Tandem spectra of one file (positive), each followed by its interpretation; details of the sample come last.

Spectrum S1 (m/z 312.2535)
81.0701 (7, C6H9+), 93.0700 (6, C7H9+), 95.0492 (26, C6H7O+), 95.0856 (8, C7H11+), 107.0856 (6, C8H11+), 109.1013 (4, C8H13+), 121.1013 (7, C9H13+), 133.1012 (4, C10H13+), 135.1169 (6, C10H15+), 235.2059 (8, C16H27O+ (C2H7NO2 lost)), 277.2165 (100, C18H29O2+ (H2O + NH3 lost)), 294.2431 (28, C18H32NO2+ (H2O lost)), 295.2270 (41, C18H31O3+ (NH3 lost))
Result: Composition C18H34NO3+; not identified further. Estimated probability 1.00. Elutes at 9.1 min.

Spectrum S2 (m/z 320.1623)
81.0701 (4, C6H9+), 83.0858 (4, C6H11+), 93.0700 (7, C7H9+), 95.0856 (8, C7H11+), 107.0856 (11, C8H11+), 119.0856 (6, C9H11+), 139.0755 (12, C8H11O2+), 165.0913 (26, C10H13O2+), 175.1484 (34, C13H19+), 185.1329 (5, C14H17+), 203.1434 (27, C14H19O+), 221.1540 (52, C14H21O2+ (CH6ClNO2 lost)), 231.1382 (12), 249.1489 (27), 257.1306 (91, C14H22ClO2+ (CH5NO2 lost)), 267.1594 (26), 285.1252 (15, C15H22ClO3+ (H2O + NH3 lost)), 303.1356 (100, C15H24ClO4+ (NH3 lost))
Result: Composition C15H27ClNO4+; not identified further. Estimated probability 0.99. Elutes at 9.2 min.

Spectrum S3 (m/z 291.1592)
95.0857 (6, C7H11+), 105.0701 (5, C8H9+), 107.0858 (7, C8H11+), 109.0287 (8, C6H5O2+), 109.0650 (6, C7H9O+), 109.1014 (7, C8H13+), 119.0857 (8, C9H11+), 121.1014 (7, C9H13+), 133.1014 (9, C10H13+), 135.0805 (5, C9H11O+), 145.1014 (6, C11H13+), 147.1170 (6, C11H15+), 149.0964 (7, C10H13O+), 151.0755 (6, C9H11O2+), 155.1069 (5, C9H15O2+), 159.1171 (5, C12H15+), 161.0960 (6, C11H13O+), 171.1169 (9, C13H15+), 173.1328 (9, C13H17+), 175.1118 (5, C12H15O+), 185.1325 (5, C14H17+), 189.0914 (8, C12H13O2+), 189.1277 (6, C13H17O+), 207.1019 (21, C12H15O3+ (C5H8O lost)), 213.1277 (6, C15H17O+ (C2H6O3 lost)), 215.1438 (6, C15H19O+ (C2H4O3 lost)), 217.1219 (7, C14H17O2+ (C3H6O2 lost)), 231.1021 (5, C14H15O3+ (C3H8O lost)), 231.1384 (13, C15H19O2+ (C2H4O2 lost)), 233.1539 (15, C15H21O2+ (C2H2O2 lost)), 245.1543 (7, C16H21O2+ (CH2O2 lost)), 259.1334 (6, C16H19O3+ (CH4O lost)), 263.1646 (100, C16H23O3+ (CO lost)), 273.1490 (10, C17H21O3+ (H2O lost)), 273.1852 (16), 291.1594 (75, precursor)
Result: Composition C17H23O4+; not identified further. Estimated probability 0.99. Elutes at 9.2 min.

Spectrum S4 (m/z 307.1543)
81.0337 (16, C5H5O+), 91.0543 (12, C7H7+), 93.0700 (15, C7H9+), 95.0493 (28, C6H7O+), 105.0700 (15, C8H9+), 107.0856 (20, C8H11+), 109.1013 (16, C8H13+), 119.0856 (11, C9H11+), 121.0285 (9, C7H5O2+), 123.0805 (10, C8H11O+), 125.0963 (17, C8H13O+), 133.1013 (9, C10H13+), 135.0806 (23, C9H11O+), 137.0962 (28, C9H13O+), 145.1013 (9, C11H13+), 147.0806 (13, C10H11O+), 151.0756 (10, C9H11O2+), 153.0912 (26, C9H13O2+), 159.1171 (9, C12H15+), 169.1013 (8, C13H13+), 173.0963 (18, C12H13O+), 179.0705 (64, C10H11O3+), 181.0862 (44, C10H13O3+), 187.0756 (11, C12H11O2+), 187.1119 (31, C13H15O+), 189.0912 (13, C12H13O2+), 215.1070 (61, C14H15O2+ (C3H8O3 lost)), 229.1227 (19, C15H17O2+ (C2H6O3 lost)), 233.0812 (48, C13H13O4+ (C4H10O lost)), 233.1165 (15), 247.1701 (9), 257.1176 (24, C16H17O3+ (CH6O2 lost)), 261.1851 (11), 275.1282 (100, C16H19O4+ (CH4O lost)), 289.1804 (16), 307.1545 (46, precursor)
Result: Ion C17H23O5+, likely [M+H]+ of C17H22O5; structure open. Estimated probability 0.92. Elutes at 9.2 min.

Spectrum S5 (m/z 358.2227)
85.0286 (10, C4H5O2+), 97.0649 (5, C6H9O+), 109.1013 (4, C8H13+), 119.0855 (5, C9H11+), 137.0962 (6, C9H13O+), 151.0392 (5, C8H7O3+), 165.0912 (83, C10H13O2+), 179.1068 (25, C11H15O2+), 183.0654 (14, C9H11O4+), 189.0911 (5, C12H13O2+), 193.0861 (8, C11H13O3+), 207.1018 (72), 209.1536 (7, C13H21O2+), 211.0965 (7, C11H15O4+), 221.1173 (9), 225.1124 (100, C12H17O4+), 235.0965 (5), 239.1279 (14, C13H19O4+), 249.1487 (7, C15H21O3+), 263.1646 (4, C16H23O3+ (C2H9NO3 lost)), 267.1230 (6), 291.1594 (17, C17H23O4+ (CH9NO2 lost)), 295.1922 (5), 309.1700 (64, C17H25O5+ (CH7NO lost)), 323.1859 (27, C18H27O5+ (H2O + NH3 lost)), 341.1985 (10)
Result: Ion C18H32NO6+, likely [M+NH4]+ of C18H28O6; structure open. Estimated probability 0.99. Elutes at 9.3 min.

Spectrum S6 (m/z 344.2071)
99.0442 (35, C5H7O2+), 183.1018 (25, C10H15O3+), 201.1123 (100, C10H17O4+)
Result: Composition C17H30NO6+; not identified further. Estimated probability 0.95. Elutes at 9.3 min.

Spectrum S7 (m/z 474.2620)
79.0545 (26, C6H7+), 81.0702 (41, C6H9+), 83.0494 (15, C5H7O+), 91.0543 (30, C7H7+), 93.0700 (40, C7H9+), 95.0493 (17, C6H7O+), 95.0856 (35, C7H11+), 97.0648 (17, C6H9O+), 105.0699 (29, C8H9+), 107.0857 (37, C8H11+), 109.0650 (22, C7H9O+), 109.1011 (19, C8H13+), 119.0857 (44, C9H11+), 121.1011 (29, C9H13+), 123.0808 (14, C8H11O+), 131.0858 (23, C10H11+), 133.1013 (31, C10H13+), 135.0806 (13, C9H11O+), 135.1163 (15, C10H15+), 137.0965 (13, C9H13O+), 143.0856 (17, C11H11+), 145.1014 (29, C11H13+), 147.1171 (21, C11H15+), 149.0965 (15, C10H13O+), 155.1068 (13, C9H15O2+), 157.1014 (13, C12H13+), 159.1172 (23, C12H15+), 161.0961 (13, C11H13O+), 161.1326 (19, C12H17+), 171.1172 (15, C13H15+), 175.1126 (13, C12H15O+), 333.2433 (100, C21H33O3+), 425.1936 (14), 439.2574 (14), 451.0517 (24), 457.2125 (14)
Result: lysophosphatidylethanolamine; LPE 18:4; C23H40NO7P; [M+H]+. Double-bond position and branching are not determined. Elutes at 9.3 min.

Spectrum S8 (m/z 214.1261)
100.1123 (12, C6H14N+), 102.0010 (100, C3H4NOS+), 169.1698 (5), 214.1260 (59, precursor)
Result: [M+H]+ of C11H19NOS: Octhilinone, CCCCCCCCn1sccc1=O. Estimated probability 0.91. Elutes at 9.3 min.
Chance of each structure for C11H19NOS [M+H]+: Octhilinone, CCCCCCCCn1sccc1=O (0.91); not listed (0.09)

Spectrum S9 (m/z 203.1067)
91.0542 (5, C7H7+), 105.0702 (8, C8H9+ (C5H6O2 lost)), 115.0545 (10, C9H7+ (C4H8O2 lost)), 117.0700 (9, C9H9+ (C4H6O2 lost)), 119.0859 (7, C9H11+ (C4H4O2 lost)), 125.0597 (5, C7H9O2+ (C6H6 lost)), 128.0622 (80, C10H8+•), 129.0700 (18, C10H9+ (C3H6O2 lost)), 133.1012 (6, C10H13+ (C3H2O2 lost)), 141.0701 (5, C11H9+ (C2H6O2 lost)), 142.0777 (6), 143.0492 (11, C10H7O+ (C3H8O lost)), 143.0857 (100, C11H11+ (C2H4O2 lost)), 145.0650 (19, C10H9O+ (C3H6O lost)), 145.1013 (5, C11H13+ (C2H2O2 lost)), 147.0807 (4, C10H11O+ (C3H4O lost)), 153.0702 (13, C12H9+ (CH6O2 lost)), 157.1015 (7, C12H13+ (CH2O2 lost)), 159.0802 (5, C11H11O+ (C2H4O lost)), 160.0890 (6), 161.0963 (10, C11H13O+ (C2H2O lost)), 171.0806 (55, C12H11O+ (CH4O lost)), 173.0605 (5, C11H9O2+ (C2H6 lost)), 175.1117 (7, C12H15O+ (CO lost)), 185.0960 (7, C13H13O+ (H2O lost)), 188.0833 (13, C12H12O2+•), 203.1067 (83, precursor)
Result: Composition C13H15O2+; not identified further. Estimated probability 1.00. Elutes at 9.3 min.

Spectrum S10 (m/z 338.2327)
81.0702 (18, C6H9+), 93.0700 (18, C7H9+), 95.0856 (27, C7H11+), 107.0856 (38, C8H11+), 109.1012 (30, C8H13+), 119.0857 (32, C9H11+), 121.1010 (27, C9H13+), 133.1013 (44, C10H13+), 135.0803 (17, C9H11O+), 145.1015 (25, C11H13+), 147.1167 (21, C11H15+), 151.1117 (17, C10H15O+), 155.1066 (21, C9H15O2+), 157.1011 (21, C12H13+), 159.1170 (30, C12H15+), 161.1333 (19, C12H17+), 171.1168 (27, C13H15+), 173.1328 (29, C13H17+), 187.1124 (18), 219.1375 (18, C14H19O2+), 229.1235 (19), 243.1369 (20), 243.1742 (21, C17H23O+ (C2H9NO3 lost)), 257.1906 (30, C18H25O+ (CH7NO3 lost)), 261.1486 (32, C16H21O3+ (C3H11NO lost)), 261.1863 (22), 275.1643 (42, C17H23O3+ (C2H9NO lost)), 275.2006 (80, C18H27O2+ (CH5NO2 lost)), 285.1852 (52, C19H25O2+ (2 H2O + NH3 lost)), 289.1426 (48), 289.1794 (28, C18H25O3+ (CH7NO lost)), 303.1595 (29), 303.1956 (100, C19H27O3+ (H2O + NH3 lost)), 321.1696 (79), 321.2063 (73, C19H29O4+ (NH3 lost)), 338.2339 (26, precursor)
Result: Ion C19H32NO4+, likely [M+NH4]+ of C19H28O4; structure open. Estimated probability 0.97. Elutes at 9.4 min.

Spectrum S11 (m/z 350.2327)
81.0701 (9, C6H9+), 95.0856 (7, C7H11+), 105.0699 (6, C8H9+), 107.0856 (8, C8H11+), 109.1013 (4, C8H13+), 113.0598 (16, C6H9O2+), 119.0855 (6, C9H11+), 121.1012 (5, C9H13+), 133.1011 (6, C10H13+), 145.1014 (5, C11H13+), 157.1012 (5, C12H13+), 159.1170 (6, C12H15+), 171.1172 (7, C13H15+), 173.1327 (11, C13H17+), 185.1327 (7, C14H17+), 187.1124 (5, C13H15O+), 187.1480 (8, C14H19+), 189.1274 (7, C13H17O+), 201.1276 (7, C14H17O+), 213.1275 (16), 214.1355 (7), 215.1433 (25, C15H19O+), 231.1378 (5, C15H19O2+), 241.1219 (5), 251.1797 (5, C19H23+ (CH9NO4 lost)), 255.1744 (9, C18H23O+ (C2H9NO3 lost)), 269.1902 (14, C19H25O+ (CH7NO3 lost)), 273.1848 (10, C18H25O2+ (C2H7NO2 lost)), 287.1647 (7, C18H23O3+ (C2H9NO lost)), 287.2006 (18, C19H27O2+ (CH5NO2 lost)), 297.1851 (40, C20H25O2+ (2 H2O + NH3 lost)), 315.1620 (5), 315.1956 (100, C20H27O3+ (H2O + NH3 lost)), 333.1695 (9), 333.2057 (44, C20H29O4+ (NH3 lost)), 350.2349 (24, precursor)
Result: Ion C20H32NO4+, likely [M+NH4]+ of C20H28O4; structure open. Estimated probability 0.99. Elutes at 9.4 min.

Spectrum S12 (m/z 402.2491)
81.0701 (22, C6H9+), 85.0649 (17, C5H9O+), 93.0701 (33, C7H9+), 95.0492 (18, C6H7O+), 95.0856 (39, C7H11+), 97.0650 (18, C6H9O+), 105.0698 (22, C8H9+), 107.0857 (32, C8H11+), 109.0650 (26, C7H9O+), 109.1012 (26, C8H13+), 113.0597 (16, C6H9O2+), 119.0857 (33, C9H11+), 121.0651 (19, C8H9O+), 121.1014 (29, C9H13+), 123.0806 (30, C8H11O+), 125.0961 (19, C8H13O+), 131.0858 (16, C10H11+), 133.1013 (34, C10H13+), 135.0806 (17, C9H11O+), 143.0858 (17, C11H11+), 145.1011 (17, C11H13+), 147.1175 (26, C11H15+), 149.0963 (100, C10H13O+), 153.0913 (25, C9H13O2+), 155.1067 (17, C9H15O2+), 157.1012 (27, C12H13+), 159.1172 (19, C12H15+), 161.0966 (19, C11H13O+), 165.0914 (21, C10H13O2+), 171.1171 (21, C13H15+), 173.0960 (20, C12H13O+), 179.1069 (24, C11H15O2+), 321.2060 (22, C19H29O4+ (CH7NO3 lost)), 339.1956 (21), 367.1920 (29), 385.2046 (27)
Result: Composition C20H36NO7+; not identified further. Estimated probability 1.00. Elutes at 9.5 min.

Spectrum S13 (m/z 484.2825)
79.0545 (14, C6H7+), 81.0701 (19, C6H9+), 83.0495 (10, C5H7O+), 89.0599 (13), 91.0542 (11, C7H7+), 93.0701 (22, C7H9+), 95.0494 (14, C6H7O+), 95.0857 (24, C7H11+), 97.0649 (10, C6H9O+), 99.0442 (10, C5H7O2+), 105.0701 (15, C8H9+), 107.0858 (21, C8H11+), 109.0649 (15, C7H9O+), 109.1012 (14, C8H13+), 119.0855 (20, C9H11+), 121.0648 (10, C8H9O+), 121.1013 (16, C9H13+), 123.0808 (11, C8H11O+), 126.0316 (10, C2H9NO3P+), 131.0857 (15, C10H11+), 133.1014 (17, C10H13+), 135.0805 (13, C9H11O+), 145.1013 (14, C11H13+), 147.0805 (11, C10H11O+), 149.0960 (11, C10H13O+), 157.1014 (10, C12H13+), 159.1173 (16, C12H15+), 161.0962 (11, C11H13O+), 163.1119 (10, C11H15O+), 171.1169 (11, C13H15+), 182.0580 (70, C5H13NO4P+), 184.0735 (26, C5H15NO4P+), 185.1539 (100, C11H21O2+), 187.1120 (10, C13H15O+), 448.3064 (12), 484.2793 (18, precursor)
Result: C25H43NO6P+ fits the precursor and fragments; [M+H]+ of C25H42NO6P. Structure not assigned. Elutes at 9.6 min.

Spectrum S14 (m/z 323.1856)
81.0701 (18, C6H9+), 87.0443 (15, C4H7O2+), 93.0701 (23, C7H9+), 95.0857 (28, C7H11+), 105.0700 (21, C8H9+), 107.0494 (25, C7H7O+), 107.0857 (24, C8H11+), 109.0651 (14, C7H9O+), 109.1012 (23, C8H13+), 119.0858 (30, C9H11+), 121.1014 (18, C9H13+), 123.0806 (15, C8H11O+), 133.1013 (26, C10H13+), 135.0806 (13, C9H11O+), 137.0963 (16, C9H13O+), 143.0858 (15, C11H11+), 145.1010 (14, C11H13+), 147.1172 (13, C11H15+), 149.0963 (16, C10H13O+), 157.1223 (32, C9H17O2+), 158.1262 (38), 161.0961 (29, C11H13O+), 171.1170 (14, C13H15+), 185.1322 (14, C14H17+), 189.0914 (20, C12H13O2+), 189.1275 (13, C13H17O+), 200.1729 (19), 203.1066 (17, C13H15O2+), 231.1375 (13, C15H19O2+ (C3H8O3 lost)), 239.1279 (28, C13H19O4+ (C5H8O lost)), 245.1542 (56, C16H21O2+ (C2H6O3 lost)), 263.1659 (16), 273.1490 (100, C17H21O3+ (CH6O2 lost)), 291.1598 (47, C17H23O4+ (CH4O lost)), 305.1754 (76, C18H25O4+ (H2O lost)), 305.2112 (16)
Result: Composition C18H27O5+; not identified further. Estimated probability 1.00. Elutes at 9.6 min.

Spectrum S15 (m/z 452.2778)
79.0546 (5, C6H7+), 81.0702 (13, C6H9+), 83.0858 (7, C6H11+), 85.0649 (5, C5H9O+), 91.0544 (5, C7H7+), 93.0701 (9, C7H9+), 95.0492 (5, C6H7O+), 95.0857 (13, C7H11+), 97.0651 (7, C6H9O+), 97.1015 (5, C7H13+), 99.0444 (5, C5H7O2+), 105.0703 (6, C8H9+), 107.0858 (9, C8H11+), 109.0650 (7, C7H9O+), 109.1015 (11, C8H13+), 119.0859 (8, C9H11+), 121.1012 (12, C9H13+), 123.0807 (6, C8H11O+), 131.0857 (7, C10H11+), 133.1013 (8, C10H13+), 135.0801 (5, C9H11O+), 135.1172 (8, C10H15+), 137.0960 (5, C9H13O+), 145.1011 (5, C11H13+), 147.1166 (5, C11H15+), 149.0964 (5, C10H13O+), 155.0105 (6, C3H8O5P+), 157.1014 (6, C12H13+), 159.1174 (7, C12H15+), 161.0965 (5, C11H13O+), 171.1169 (5, C13H15+), 173.0963 (5, C12H13O+), 237.2216 (5, C16H29O+), 280.2642 (8, C18H34NO+), 311.2586 (100, C19H35O3+), 417.2216 (7)
Result: Level 3: LPE 16:1 | C21H42NO7P | [M+H]+. The chain is known only by its carbons and double bonds. Elutes at 9.6 min.

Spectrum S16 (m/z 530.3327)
79.0544 (24, C6H7+), 81.0701 (40, C6H9+), 91.0543 (37, C7H7+), 93.0699 (36, C7H9+), 95.0856 (40, C7H11+), 99.0805 (10, C6H11O+), 105.0699 (52, C8H9+), 107.0856 (29, C8H11+), 109.1012 (28, C8H13+), 117.0699 (22, C9H9+), 119.0856 (58, C9H11+), 121.1012 (44, C9H13+), 129.0699 (12, C10H9+), 131.0856 (31, C10H11+), 133.1012 (56, C10H13+), 135.1168 (36, C10H15+), 143.0856 (13, C11H11+), 145.1012 (30, C11H13+), 147.1169 (56, C11H15+), 149.0962 (15, C10H13O+), 149.1326 (28, C11H17+), 157.1013 (22, C12H13+), 159.1169 (46, C12H15+), 161.1325 (100, C12H17+), 163.1118 (14, C11H15O+), 163.1481 (22, C12H19+), 171.1169 (43, C13H15+), 173.1326 (35, C13H17+), 175.1482 (72, C13H19+), 185.1325 (32, C14H17+), 199.1481 (25, C15H19+), 213.1639 (12, C16H21+), 231.2107 (16, C17H27+), 241.1952 (93, C18H25+), 259.2058 (92, C18H27O+), 351.2531 (24, C21H35O4+)
Result: Ion C27H48NO9+, likely [M+NH4]+ of C27H44O9; structure open. Estimated probability 0.97. Elutes at 9.7 min.

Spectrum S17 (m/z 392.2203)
93.0700 (5, C7H9+), 95.0856 (7, C7H11+), 107.0856 (17, C8H11+), 109.1013 (8, C8H13+), 119.0857 (5, C9H11+), 121.1013 (14, C9H13+), 133.1013 (6, C10H13+), 135.0807 (7, C9H11O+), 145.1014 (6, C11H13+), 149.0236 (34, C8H5O3+), 149.0963 (22, C10H13O+), 150.0269 (17), 153.0912 (5, C9H13O2+), 159.1171 (12, C12H15+), 179.1070 (7, C11H15O2+), 187.1119 (27, C13H15O+), 201.0914 (6, C13H13O2+), 205.1226 (23, C13H17O2+), 215.1068 (5, C14H15O2+), 215.1794 (6, C16H23+), 233.1174 (29), 243.1747 (21, C17H23O+), 251.1274 (12), 259.1101 (5, C13H20ClO3+), 261.1855 (9, C17H25O2+), 271.1696 (27), 279.1516 (8, C17H24ClO+), 287.1049 (27), 289.1800 (13), 297.1611 (28, C17H26ClO2+ (C2H9NO3 lost)), 307.1459 (12, C18H24ClO2+ (CH11NO3 lost)), 307.1901 (6), 325.1565 (62, C18H26ClO3+ (CH9NO2 lost)), 343.1670 (100, C18H28ClO4+ (CH7NO lost)), 357.2056 (7), 375.2242 (5)
Result: Composition C19H35ClNO5+; not identified further. Estimated probability 0.91. Elutes at 9.7 min.

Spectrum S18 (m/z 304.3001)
91.0544 (38, C7H7+), 212.2375 (24, C14H30N+ (C7H8 lost)), 304.3003 (100, precursor)
Result: Composition C21H38N+; not identified further. Estimated probability 1.00. Elutes at 9.7 min.

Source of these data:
Source given for the study: Ocean Environmental Samples
Acquired on: Q Exactive
Run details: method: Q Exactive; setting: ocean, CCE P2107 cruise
Study: 220420 CCEP2107JA EnvMetabOrbi
Accession: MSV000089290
